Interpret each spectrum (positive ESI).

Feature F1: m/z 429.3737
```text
(145.1018; 3) C11H13+,
(149.0947; 7) C10H13O+,
(151.0756; 4) C9H11O2+,
(163.0885; 3),
(163.1136; 12) C11H15O+,
(165.0909; 26) C10H13O2+,
(166.0965; 12),
(177.0912; 10) C11H13O2+,
(190.9025; 3),
(191.1058; 12) C12H15O2+,
(201.1301; 6),
(205.1236; 9) C13H17O2+,
(217.1582; 4) C15H21O+,
(219.1465; 5),
(220.1483; 3),
(226.9503; 4),
(229.1518; 6),
(233.1616; 5),
(243.8500; 3),
(247.1718; 5) C16H23O2+ (C13H26 lost),
(275.2062; 4),
(304.2428; 4),
(311.2892; 4),
(346.2865; 5),
(368.0710; 3),
(385.2260; 5),
(427.2388; 3),
(429.3748; 100) C29H49O2+ (precursor)
```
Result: Composition C29H49O2+; not identified further. Elutes at 6.5 min.

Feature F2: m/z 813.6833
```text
(104.1066; 4) C5H14NO+,
(125.0066; 6),
(134.9726; 4),
(150.9329; 6),
(162.9907; 5) C3H4N2O4P+,
(184.0741; 100),
(184.8847; 4),
(185.0784; 16),
(200.9525; 5),
(216.9252; 9),
(218.9342; 4),
(226.9543; 5),
(242.9222; 3),
(247.1735; 4),
(260.9258; 5),
(273.9356; 4),
(334.8180; 3),
(334.9411; 4),
(455.2081; 4),
(475.9836; 5),
(575.7529; 4),
(628.5795; 6) C38H79NO3P+ (C9H15NO3 lost),
(809.4954; 4),
(809.6449; 5),
(810.5906; 6),
(810.6739; 8),
(811.6600; 6),
(813.6718; 25)
```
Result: Fragments are those of a sphingomyelin. Mass fits SM 42:2;O2, C47H93N2O6P, as [M+H]+. Elutes at 7.4 min.

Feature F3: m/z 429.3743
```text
(85.1025; 2),
(135.0830; 1),
(149.0973; 4) C10H13O+,
(163.1134; 11) C11H15O+,
(164.1164; 3),
(165.0916; 48) C10H13O2+,
(165.1658; 1),
(166.0951; 5),
(175.1133; 4) C12H15O+,
(176.1176; 1),
(177.0924; 5) C11H13O2+,
(177.1307; 2),
(187.1135; 2),
(191.1068; 6) C12H15O2+,
(201.1279; 2) C14H17O+,
(203.1441; 2) C14H19O+,
(205.1225; 7) C13H17O2+,
(219.1401; 6) C14H19O2+,
(233.1533; 3) C15H21O2+ (C14H28 lost),
(247.1667; 2) C16H23O2+ (C13H26 lost),
(275.2033; 3) C18H27O2+ (C11H22 lost),
(289.2170; 2) C19H29O2+ (C10H20 lost),
(303.2295; 2),
(317.2464; 4) C21H33O2+ (C8H16 lost),
(373.3056; 2),
(401.3474; 3),
(411.3570; 2),
(429.3736; 100) C29H49O2+ (precursor)
```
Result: Composition C29H49O2+; not identified further. Elutes at 6.6 min.
Candidates, with the chance of each: Cc1c(C)c2c(c(C)c1O)C=CC(C)(CCCC(C)CCCC(C)CCCC(C)C)O2 as [M+H]+ (0.12); Tocopherylquinone, CC1=C(C)C(=O)C(CCC(C)(O)CCCC(C)CCCC(C)CCCC(C)C)=C(C)C1=O as [M+H-H2O]+ (0.09); Cc1c(C)c2c(c(C)c1O)CCC(C)(CCCC(C)CCCC(C)CCCC(C)(C)O)O2 as [M+H-H2O]+ (0.04); 13-hydroxy-alpha-tocopherol, Cc1c(C)c2c(c(C)c1O)CCC(C)(CCCC(C)CCCC(C)CCCC(C)CO)O2 as [M+H-H2O]+ (0.03); other (0.72)

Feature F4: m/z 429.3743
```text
(90.9794; 4),
(97.1021; 3) C7H13+,
(137.0968; 3) C9H13O+,
(140.1065; 3),
(158.0153; 3),
(163.1151; 12),
(165.0916; 62) C10H13O2+,
(166.0959; 13),
(173.1361; 4),
(176.1191; 3),
(177.0887; 13),
(187.1087; 4),
(189.1227; 4),
(191.1095; 12),
(201.1322; 4),
(205.1249; 9),
(206.1295; 4),
(215.1497; 3),
(219.1407; 7),
(226.9532; 4),
(247.1711; 7) C16H23O2+ (C13H26 lost),
(255.1449; 3),
(275.1995; 3) C18H27O2+ (C11H22 lost),
(289.2239; 3),
(315.2589; 3),
(317.2501; 4) C21H33O2+ (C8H16 lost),
(373.3165; 4),
(429.3745; 100) C29H49O2+ (precursor)
```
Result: Composition C29H49O2+; not identified further. Elutes at 6.6 min.

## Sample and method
Organism or sample type: Homo sapiens
Mass spectrometer: maXis
Preparation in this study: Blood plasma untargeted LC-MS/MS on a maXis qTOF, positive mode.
Material: blood plasma
Treatment: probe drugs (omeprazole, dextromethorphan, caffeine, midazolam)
Time: 000 min after dosing
Clinical group: before antibiotics
Method: LC-MS/MS positive mode maXis
Study: INN - Drug Metabolism Blood
Accession: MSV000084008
